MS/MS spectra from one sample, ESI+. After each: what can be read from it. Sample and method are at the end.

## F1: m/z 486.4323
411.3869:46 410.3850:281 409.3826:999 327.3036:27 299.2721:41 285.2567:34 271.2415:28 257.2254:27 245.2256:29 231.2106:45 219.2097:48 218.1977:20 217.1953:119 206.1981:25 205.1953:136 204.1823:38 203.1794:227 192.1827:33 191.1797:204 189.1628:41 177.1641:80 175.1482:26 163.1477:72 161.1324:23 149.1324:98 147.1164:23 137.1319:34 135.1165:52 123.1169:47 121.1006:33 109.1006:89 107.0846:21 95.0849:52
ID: C32H56NO2+; most likely C32H52O2 as [M+NH4]+. No structure assigned. Estimated probability 0.92. RT = 1148 s.
Peak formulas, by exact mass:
95.0849 C7H11+
109.1006 C8H13+
123.1169 C9H15+
135.1165 C10H15+
149.1324 C11H17+
163.1477 C12H19+
177.1641 C13H21+
189.1628 C14H21+
191.1797 C14H23+
203.1794 C15H23+
205.1953 C15H25+
217.1953 C16H25+
219.2097 C16H27+
231.2106 C17H27+
299.2721 C22H35+
409.3826 C30H49+ (loss of C2H7NO2)
Possible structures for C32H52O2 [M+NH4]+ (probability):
lupeol acetate, C=C(C)C1CCC2(C)CCC3(C)C(CCC4C5(C)CCC(OC(C)=O)C(C)(C)C5CCC43C)C12: 0.18
taraxasterol acetate, C=C1CCC2(C)CCC3(C)C(CCC4C5(C)CCC(OC(C)=O)C(C)(C)C5CCC43C)C2C1C: 0.12
Germanicol acetate, CC(=O)OC1CCC2(C)C(CCC3(C)C2CCC2C4=CC(C)(C)CCC4(C)CCC23C)C1(C)C: 0.09
other: 0.61

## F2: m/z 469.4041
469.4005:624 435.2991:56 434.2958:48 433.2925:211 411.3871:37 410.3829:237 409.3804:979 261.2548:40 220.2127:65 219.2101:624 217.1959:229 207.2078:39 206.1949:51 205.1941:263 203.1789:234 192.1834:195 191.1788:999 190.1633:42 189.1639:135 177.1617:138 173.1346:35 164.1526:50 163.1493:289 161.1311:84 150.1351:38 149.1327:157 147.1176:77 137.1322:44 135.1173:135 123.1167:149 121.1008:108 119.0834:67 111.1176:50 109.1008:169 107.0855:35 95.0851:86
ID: C32H53O2+; most likely C32H52O2 as [M+H]+. No structure assigned. Estimated probability 0.74. RT = 1148 s.
Peak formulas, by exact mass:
95.0851 C7H11+
109.1008 C8H13+
111.1176 C8H15+
121.1008 C9H13+
123.1167 C9H15+
135.1173 C10H15+
137.1322 C10H17+
147.1176 C11H15+
149.1327 C11H17+
161.1311 C12H17+
163.1493 C12H19+
177.1617 C13H21+
189.1639 C14H21+
191.1788 C14H23+
203.1789 C15H23+
205.1941 C15H25+
217.1959 C16H25+
219.2101 C16H27+
261.2548 C19H33+
409.3804 C30H49+ (loss of C2H4O2)
469.4005 C32H53O2+ precursor
Possible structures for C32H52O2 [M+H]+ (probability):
beta-amyrin acetate, CC(=O)OC1CCC2(C)C(CCC3(C)C2CC=C2C4CC(C)(C)CCC4(C)CCC23C)C1(C)C: 0.07
CC(=O)OC1CCC2(C)C(CCC3(C)C2CC=C2C4C(C)C(C)CCC4(C)CCC23C)C1(C)C: 0.07
other: 0.86

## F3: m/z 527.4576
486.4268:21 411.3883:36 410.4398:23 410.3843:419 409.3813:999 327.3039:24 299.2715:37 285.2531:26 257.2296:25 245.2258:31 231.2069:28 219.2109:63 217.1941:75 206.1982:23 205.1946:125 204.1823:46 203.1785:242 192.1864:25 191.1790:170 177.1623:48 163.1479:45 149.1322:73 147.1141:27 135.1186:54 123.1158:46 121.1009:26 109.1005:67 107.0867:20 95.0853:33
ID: Composition C34H59N2O2+; not identified further. This ion alone may not settle the call. Estimated probability 0.94. RT = 1149 s.
Peak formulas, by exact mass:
109.1005 C8H13+
123.1158 C9H15+
149.1322 C11H17+
163.1479 C12H19+
177.1623 C13H21+
191.1790 C14H23+
203.1785 C15H23+
205.1946 C15H25+
217.1941 C16H25+
219.2109 C16H27+

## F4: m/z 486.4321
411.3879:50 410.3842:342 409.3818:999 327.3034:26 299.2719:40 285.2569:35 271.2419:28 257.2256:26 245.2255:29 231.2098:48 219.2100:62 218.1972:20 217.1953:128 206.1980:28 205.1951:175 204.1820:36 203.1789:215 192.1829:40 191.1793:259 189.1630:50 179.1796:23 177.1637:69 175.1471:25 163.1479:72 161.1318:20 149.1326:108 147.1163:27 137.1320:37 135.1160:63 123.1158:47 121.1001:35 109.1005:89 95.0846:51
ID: C32H56NO2+; most likely C32H52O2 as [M+NH4]+. No structure assigned. Likely class: Prenol lipids. Estimated probability 0.92. RT = 1151 s.
Peak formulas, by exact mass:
95.0846 C7H11+
109.1005 C8H13+
123.1158 C9H15+
135.1160 C10H15+
149.1326 C11H17+
163.1479 C12H19+
177.1637 C13H21+
189.1630 C14H21+
191.1793 C14H23+
203.1789 C15H23+
205.1951 C15H25+
217.1953 C16H25+
219.2100 C16H27+
231.2098 C17H27+
409.3818 C30H49+ (loss of C2H7NO2)
Possible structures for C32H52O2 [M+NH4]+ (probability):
lupeol acetate, C=C(C)C1CCC2(C)CCC3(C)C(CCC4C5(C)CCC(OC(C)=O)C(C)(C)C5CCC43C)C12: 0.19
taraxasterol acetate, C=C1CCC2(C)CCC3(C)C(CCC4C5(C)CCC(OC(C)=O)C(C)(C)C5CCC43C)C2C1C: 0.12
Germanicol acetate, CC(=O)OC1CCC2(C)C(CCC3(C)C2CCC2C4=CC(C)(C)CCC4(C)CCC23C)C1(C)C: 0.09
other: 0.60

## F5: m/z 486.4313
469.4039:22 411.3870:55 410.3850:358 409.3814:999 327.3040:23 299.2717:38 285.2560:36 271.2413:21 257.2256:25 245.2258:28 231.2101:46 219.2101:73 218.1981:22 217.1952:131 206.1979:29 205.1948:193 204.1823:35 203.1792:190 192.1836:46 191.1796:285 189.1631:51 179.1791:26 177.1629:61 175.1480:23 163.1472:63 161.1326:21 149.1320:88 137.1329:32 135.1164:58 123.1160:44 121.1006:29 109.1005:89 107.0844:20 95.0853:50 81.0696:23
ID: C32H56NO2+; most likely C32H52O2 as [M+NH4]+. No structure assigned. Estimated probability 0.92. RT = 1152 s.
Peak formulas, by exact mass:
95.0853 C7H11+
109.1005 C8H13+
123.1160 C9H15+
135.1164 C10H15+
149.1320 C11H17+
163.1472 C12H19+
177.1629 C13H21+
189.1631 C14H21+
191.1796 C14H23+
203.1792 C15H23+
205.1948 C15H25+
217.1952 C16H25+
219.2101 C16H27+
231.2101 C17H27+
409.3814 C30H49+ (loss of C2H7NO2)
Possible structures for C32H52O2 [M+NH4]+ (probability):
lupeol acetate, C=C(C)C1CCC2(C)CCC3(C)C(CCC4C5(C)CCC(OC(C)=O)C(C)(C)C5CCC43C)C12: 0.19
taraxasterol acetate, C=C1CCC2(C)CCC3(C)C(CCC4C5(C)CCC(OC(C)=O)C(C)(C)C5CCC43C)C2C1C: 0.12
Germanicol acetate, CC(=O)OC1CCC2(C)C(CCC3(C)C2CCC2C4=CC(C)(C)CCC4(C)CCC23C)C1(C)C: 0.09
other: 0.60

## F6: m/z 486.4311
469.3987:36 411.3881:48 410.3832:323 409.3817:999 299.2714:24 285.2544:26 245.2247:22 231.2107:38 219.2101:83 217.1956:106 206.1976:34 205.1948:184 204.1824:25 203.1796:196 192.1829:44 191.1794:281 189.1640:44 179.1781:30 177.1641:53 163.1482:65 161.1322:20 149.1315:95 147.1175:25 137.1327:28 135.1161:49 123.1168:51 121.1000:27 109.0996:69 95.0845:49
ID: C32H56NO2+; most likely C32H52O2 as [M+NH4]+. No structure assigned. Estimated probability 0.93. RT = 1153 s.
Peak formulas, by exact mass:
95.0845 C7H11+
109.0996 C8H13+
123.1168 C9H15+
135.1161 C10H15+
149.1315 C11H17+
163.1482 C12H19+
177.1641 C13H21+
189.1640 C14H21+
191.1794 C14H23+
203.1796 C15H23+
205.1948 C15H25+
217.1956 C16H25+
219.2101 C16H27+
409.3817 C30H49+ (loss of C2H7NO2)
Possible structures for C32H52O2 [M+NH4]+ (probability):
lupeol acetate, C=C(C)C1CCC2(C)CCC3(C)C(CCC4C5(C)CCC(OC(C)=O)C(C)(C)C5CCC43C)C12: 0.19
taraxasterol acetate, C=C1CCC2(C)CCC3(C)C(CCC4C5(C)CCC(OC(C)=O)C(C)(C)C5CCC43C)C2C1C: 0.12
Germanicol acetate, CC(=O)OC1CCC2(C)C(CCC3(C)C2CCC2C4=CC(C)(C)CCC4(C)CCC23C)C1(C)C: 0.09
other: 0.60

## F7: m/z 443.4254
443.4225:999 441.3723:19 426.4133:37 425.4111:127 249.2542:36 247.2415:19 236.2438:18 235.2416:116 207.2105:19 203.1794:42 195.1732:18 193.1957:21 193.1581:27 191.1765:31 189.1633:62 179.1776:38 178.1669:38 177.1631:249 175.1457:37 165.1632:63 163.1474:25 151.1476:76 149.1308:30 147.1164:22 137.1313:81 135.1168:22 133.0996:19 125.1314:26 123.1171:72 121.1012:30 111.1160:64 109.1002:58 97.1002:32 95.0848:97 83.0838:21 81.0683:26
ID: C31H55O+; most likely C31H54O as [M+H]+. No structure assigned. Estimated probability 0.83. RT = 1154 s.
Peak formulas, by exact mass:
81.0683 C6H9+
83.0838 C6H11+
95.0848 C7H11+
97.1002 C7H13+
109.1002 C8H13+
111.1160 C8H15+
121.1012 C9H13+
123.1171 C9H15+
125.1314 C9H17+
133.0996 C10H13+
135.1168 C10H15+
137.1313 C10H17+
147.1164 C11H15+
149.1308 C11H17+
151.1476 C11H19+
163.1474 C12H19+
165.1632 C12H21+
175.1457 C13H19+
177.1631 C13H21+
179.1776 C13H23+
189.1633 C14H21+
193.1581 C13H21O+
193.1957 C14H25+
195.1732 C13H23O+
203.1794 C15H23+
207.2105 C15H27+
235.2416 C17H31+
247.2415 C18H31+
425.4111 C31H53+ (loss of H2O)
443.4225 C31H55O+ precursor

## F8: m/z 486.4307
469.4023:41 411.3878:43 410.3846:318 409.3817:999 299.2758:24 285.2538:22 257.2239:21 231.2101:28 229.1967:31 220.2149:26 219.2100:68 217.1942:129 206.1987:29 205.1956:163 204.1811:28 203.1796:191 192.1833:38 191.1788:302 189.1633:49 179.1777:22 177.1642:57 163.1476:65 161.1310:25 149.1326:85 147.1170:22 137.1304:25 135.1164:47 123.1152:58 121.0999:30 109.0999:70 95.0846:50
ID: C32H56NO2+; most likely C32H52O2 as [M+NH4]+. No structure assigned. Estimated probability 0.93. RT = 1154 s.
Peak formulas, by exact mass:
95.0846 C7H11+
109.0999 C8H13+
123.1152 C9H15+
135.1164 C10H15+
149.1326 C11H17+
163.1476 C12H19+
177.1642 C13H21+
189.1633 C14H21+
191.1788 C14H23+
203.1796 C15H23+
205.1956 C15H25+
217.1942 C16H25+
219.2100 C16H27+
409.3817 C30H49+ (loss of C2H7NO2)
469.4023 C32H53O2+ (loss of NH3)
Possible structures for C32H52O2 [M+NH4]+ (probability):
lupeol acetate, C=C(C)C1CCC2(C)CCC3(C)C(CCC4C5(C)CCC(OC(C)=O)C(C)(C)C5CCC43C)C12: 0.19
taraxasterol acetate, C=C1CCC2(C)CCC3(C)C(CCC4C5(C)CCC(OC(C)=O)C(C)(C)C5CCC43C)C2C1C: 0.12
Germanicol acetate, CC(=O)OC1CCC2(C)C(CCC3(C)C2CCC2C4=CC(C)(C)CCC4(C)CCC23C)C1(C)C: 0.09
other: 0.60

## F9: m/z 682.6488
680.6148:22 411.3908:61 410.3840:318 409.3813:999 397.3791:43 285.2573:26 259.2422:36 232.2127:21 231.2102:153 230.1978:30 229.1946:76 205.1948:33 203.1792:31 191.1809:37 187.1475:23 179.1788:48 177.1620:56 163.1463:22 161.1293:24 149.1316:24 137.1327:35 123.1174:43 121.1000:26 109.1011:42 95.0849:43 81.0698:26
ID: C46H84NO2+; most likely C46H80O2 as [M+NH4]+. No structure assigned. Estimated probability 0.93. RT = 1155 s.
Peak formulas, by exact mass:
95.0849 C7H11+
109.1011 C8H13+
123.1174 C9H15+
177.1620 C13H21+
179.1788 C13H23+
229.1946 C17H25+
231.2102 C17H27+
397.3791 C29H49+
409.3813 C30H49+

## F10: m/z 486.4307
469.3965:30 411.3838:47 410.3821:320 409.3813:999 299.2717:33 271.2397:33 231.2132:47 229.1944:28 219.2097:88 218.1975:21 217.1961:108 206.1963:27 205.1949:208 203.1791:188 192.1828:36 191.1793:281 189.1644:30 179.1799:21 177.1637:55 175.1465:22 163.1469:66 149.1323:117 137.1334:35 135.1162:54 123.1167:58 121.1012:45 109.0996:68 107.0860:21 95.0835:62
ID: C32H56NO2+; most likely C32H52O2 as [M+NH4]+. No structure assigned. Likely class: Prenol lipids. Estimated probability 0.93. RT = 1156 s.
Peak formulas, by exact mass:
95.0835 C7H11+
109.0996 C8H13+
121.1012 C9H13+
123.1167 C9H15+
135.1162 C10H15+
149.1323 C11H17+
163.1469 C12H19+
177.1637 C13H21+
191.1793 C14H23+
203.1791 C15H23+
205.1949 C15H25+
217.1961 C16H25+
219.2097 C16H27+
409.3813 C30H49+ (loss of C2H7NO2)
Possible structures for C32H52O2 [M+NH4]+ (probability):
lupeol acetate, C=C(C)C1CCC2(C)CCC3(C)C(CCC4C5(C)CCC(OC(C)=O)C(C)(C)C5CCC43C)C12: 0.19
taraxasterol acetate, C=C1CCC2(C)CCC3(C)C(CCC4C5(C)CCC(OC(C)=O)C(C)(C)C5CCC43C)C2C1C: 0.12
Germanicol acetate, CC(=O)OC1CCC2(C)C(CCC3(C)C2CCC2C4=CC(C)(C)CCC4(C)CCC23C)C1(C)C: 0.09
other: 0.60

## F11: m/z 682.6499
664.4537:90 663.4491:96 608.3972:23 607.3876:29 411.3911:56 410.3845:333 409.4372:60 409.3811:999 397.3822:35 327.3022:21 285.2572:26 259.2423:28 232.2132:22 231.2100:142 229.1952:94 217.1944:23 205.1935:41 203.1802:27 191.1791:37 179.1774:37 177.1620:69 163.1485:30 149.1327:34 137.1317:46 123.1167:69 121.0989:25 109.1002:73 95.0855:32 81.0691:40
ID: C46H84NO2+; most likely C46H80O2 as [M+NH4]+. No structure assigned. Estimated probability 0.92. RT = 1157 s.
Peak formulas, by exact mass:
81.0691 C6H9+
109.1002 C8H13+
123.1167 C9H15+
137.1317 C10H17+
177.1620 C13H21+
205.1935 C15H25+
229.1952 C17H25+
231.2100 C17H27+
409.3811 C30H49+
409.4372 C28H57O+

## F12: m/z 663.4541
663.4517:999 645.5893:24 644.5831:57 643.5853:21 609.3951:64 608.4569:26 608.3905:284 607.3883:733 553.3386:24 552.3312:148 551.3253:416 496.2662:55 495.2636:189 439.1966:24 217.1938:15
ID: C42H63O4P, [M+H]+: Tris(2,4-di-tert-butylphenyl)phosphate or an isomer (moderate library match). CC(C)(C)c1ccc(OP(=O)(Oc2ccc(C(C)(C)C)cc2C(C)(C)C)Oc2ccc(C(C)(C)C)cc2C(C)(C)C)c(C(C)(C)C)c1. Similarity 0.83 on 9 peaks. RT = 1161 s.
Peak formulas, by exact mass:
495.2636 C30H40O4P+
551.3253 C34H48O4P+
553.3386 C34H50O4P+
607.3883 C38H56O4P+ (loss of C4H8)
663.4517 C42H64O4P+ precursor

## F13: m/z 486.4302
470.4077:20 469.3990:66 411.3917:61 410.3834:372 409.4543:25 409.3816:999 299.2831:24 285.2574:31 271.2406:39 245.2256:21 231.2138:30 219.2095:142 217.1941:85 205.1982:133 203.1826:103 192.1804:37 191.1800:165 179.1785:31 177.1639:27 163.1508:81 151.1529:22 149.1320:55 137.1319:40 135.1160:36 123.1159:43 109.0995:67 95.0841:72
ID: C32H56NO2+; most likely C32H52O2 as [M+NH4]+. No structure assigned. Likely class: Prenol lipids. Estimated probability 0.93. RT = 1161 s.
Peak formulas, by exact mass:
95.0841 C7H11+
109.0995 C8H13+
123.1159 C9H15+
137.1319 C10H17+
149.1320 C11H17+
191.1800 C14H23+
217.1941 C16H25+
219.2095 C16H27+
409.3816 C30H49+ (loss of C2H7NO2)
469.3990 C32H53O2+ (loss of NH3)
Possible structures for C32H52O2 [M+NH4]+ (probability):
lupeol acetate, C=C(C)C1CCC2(C)CCC3(C)C(CCC4C5(C)CCC(OC(C)=O)C(C)(C)C5CCC43C)C12: 0.19
taraxasterol acetate, C=C1CCC2(C)CCC3(C)C(CCC4C5(C)CCC(OC(C)=O)C(C)(C)C5CCC43C)C2C1C: 0.12
Germanicol acetate, CC(=O)OC1CCC2(C)C(CCC3(C)C2CCC2C4=CC(C)(C)CCC4(C)CCC23C)C1(C)C: 0.09
other: 0.60

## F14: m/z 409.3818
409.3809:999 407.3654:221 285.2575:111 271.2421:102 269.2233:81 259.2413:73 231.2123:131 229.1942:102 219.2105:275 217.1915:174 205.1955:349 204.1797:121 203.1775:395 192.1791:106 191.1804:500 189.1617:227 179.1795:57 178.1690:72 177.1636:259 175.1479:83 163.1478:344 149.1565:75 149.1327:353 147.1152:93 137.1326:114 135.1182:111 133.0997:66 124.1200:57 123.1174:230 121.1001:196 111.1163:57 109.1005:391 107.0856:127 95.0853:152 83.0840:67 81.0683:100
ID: Composition C30H49+; not identified further. Estimated probability 1.00. RT = 1168 s.
Peak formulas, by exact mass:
81.0683 C6H9+
83.0840 C6H11+
95.0853 C7H11+
107.0856 C8H11+
109.1005 C8H13+
111.1163 C8H15+
121.1001 C9H13+
123.1174 C9H15+
133.0997 C10H13+
135.1182 C10H15+
137.1326 C10H17+
147.1152 C11H15+
149.1327 C11H17+
163.1478 C12H19+
175.1479 C13H19+
177.1636 C13H21+
179.1795 C13H23+
189.1617 C14H21+
191.1804 C14H23+
203.1775 C15H23+
205.1955 C15H25+
219.2105 C16H27+
229.1942 C17H25+
231.2123 C17H27+
259.2413 C19H31+
269.2233 C20H29+
271.2421 C20H31+
285.2575 C21H33+
409.3809 C30H49+ precursor

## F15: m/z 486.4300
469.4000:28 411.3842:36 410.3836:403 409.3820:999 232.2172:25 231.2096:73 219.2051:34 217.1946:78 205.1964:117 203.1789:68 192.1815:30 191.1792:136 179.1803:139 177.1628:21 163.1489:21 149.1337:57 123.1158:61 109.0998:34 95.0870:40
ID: C32H56NO2+; most likely C32H52O2 as [M+NH4]+. No structure assigned. Likely class: Prenol lipids. Estimated probability 0.92. RT = 1173 s.
Peak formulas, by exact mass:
123.1158 C9H15+
149.1337 C11H17+
179.1803 C13H23+
191.1792 C14H23+
203.1789 C15H23+
205.1964 C15H25+
217.1946 C16H25+
231.2096 C17H27+
409.3820 C30H49+ (loss of C2H7NO2)
Possible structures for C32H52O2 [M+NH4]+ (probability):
lupeol acetate, C=C(C)C1CCC2(C)CCC3(C)C(CCC4C5(C)CCC(OC(C)=O)C(C)(C)C5CCC43C)C12: 0.19
taraxasterol acetate, C=C1CCC2(C)CCC3(C)C(CCC4C5(C)CCC(OC(C)=O)C(C)(C)C5CCC43C)C2C1C: 0.12
Germanicol acetate, CC(=O)OC1CCC2(C)C(CCC3(C)C2CCC2C4=CC(C)(C)CCC4(C)CCC23C)C1(C)C: 0.09
other: 0.60

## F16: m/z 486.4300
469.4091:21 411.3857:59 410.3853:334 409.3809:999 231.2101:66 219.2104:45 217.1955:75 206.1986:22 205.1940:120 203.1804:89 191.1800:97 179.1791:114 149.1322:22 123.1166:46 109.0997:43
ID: C32H56NO2+; most likely C32H52O2 as [M+NH4]+. No structure assigned. Estimated probability 0.92. RT = 1173 s.
Peak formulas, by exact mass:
109.0997 C8H13+
123.1166 C9H15+
179.1791 C13H23+
191.1800 C14H23+
203.1804 C15H23+
205.1940 C15H25+
217.1955 C16H25+
219.2104 C16H27+
231.2101 C17H27+
409.3809 C30H49+ (loss of C2H7NO2)
Possible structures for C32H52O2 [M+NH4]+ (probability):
lupeol acetate, C=C(C)C1CCC2(C)CCC3(C)C(CCC4C5(C)CCC(OC(C)=O)C(C)(C)C5CCC43C)C12: 0.19
taraxasterol acetate, C=C1CCC2(C)CCC3(C)C(CCC4C5(C)CCC(OC(C)=O)C(C)(C)C5CCC43C)C2C1C: 0.12
Germanicol acetate, CC(=O)OC1CCC2(C)C(CCC3(C)C2CCC2C4=CC(C)(C)CCC4(C)CCC23C)C1(C)C: 0.09
other: 0.60

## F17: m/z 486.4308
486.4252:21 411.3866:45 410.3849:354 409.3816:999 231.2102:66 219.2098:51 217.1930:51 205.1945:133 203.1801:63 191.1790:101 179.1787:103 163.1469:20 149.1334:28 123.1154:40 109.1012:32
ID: C32H56NO2+; most likely C32H52O2 as [M+NH4]+. No structure assigned. Likely class: Prenol lipids. Estimated probability 0.92. RT = 1174 s.
Peak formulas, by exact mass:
179.1787 C13H23+
191.1790 C14H23+
203.1801 C15H23+
205.1945 C15H25+
217.1930 C16H25+
219.2098 C16H27+
231.2102 C17H27+
409.3816 C30H49+ (loss of C2H7NO2)
486.4252 C32H56NO2+ precursor
Possible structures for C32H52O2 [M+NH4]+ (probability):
lupeol acetate, C=C(C)C1CCC2(C)CCC3(C)C(CCC4C5(C)CCC(OC(C)=O)C(C)(C)C5CCC43C)C12: 0.19
taraxasterol acetate, C=C1CCC2(C)CCC3(C)C(CCC4C5(C)CCC(OC(C)=O)C(C)(C)C5CCC43C)C2C1C: 0.12
Germanicol acetate, CC(=O)OC1CCC2(C)C(CCC3(C)C2CCC2C4=CC(C)(C)CCC4(C)CCC23C)C1(C)C: 0.09
other: 0.60

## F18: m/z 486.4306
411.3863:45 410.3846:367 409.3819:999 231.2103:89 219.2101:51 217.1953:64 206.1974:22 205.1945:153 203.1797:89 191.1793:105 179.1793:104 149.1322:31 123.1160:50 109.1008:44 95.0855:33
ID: C32H56NO2+; most likely C32H52O2 as [M+NH4]+. No structure assigned. Likely class: Prenol lipids. Estimated probability 0.92. RT = 1175 s.
Peak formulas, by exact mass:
109.1008 C8H13+
123.1160 C9H15+
179.1793 C13H23+
191.1793 C14H23+
203.1797 C15H23+
205.1945 C15H25+
217.1953 C16H25+
219.2101 C16H27+
231.2103 C17H27+
409.3819 C30H49+ (loss of C2H7NO2)
Possible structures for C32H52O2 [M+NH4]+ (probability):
lupeol acetate, C=C(C)C1CCC2(C)CCC3(C)C(CCC4C5(C)CCC(OC(C)=O)C(C)(C)C5CCC43C)C12: 0.19
taraxasterol acetate, C=C1CCC2(C)CCC3(C)C(CCC4C5(C)CCC(OC(C)=O)C(C)(C)C5CCC43C)C2C1C: 0.12
Germanicol acetate, CC(=O)OC1CCC2(C)C(CCC3(C)C2CCC2C4=CC(C)(C)CCC4(C)CCC23C)C1(C)C: 0.09
other: 0.60

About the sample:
Organism: Euphorbia weberbaueri
MS platform: Maxis II q-TOF
Preparation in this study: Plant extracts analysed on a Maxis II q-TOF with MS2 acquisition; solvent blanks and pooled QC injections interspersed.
Project: Various plant parts
Tags: Euphorbia, LC-MS
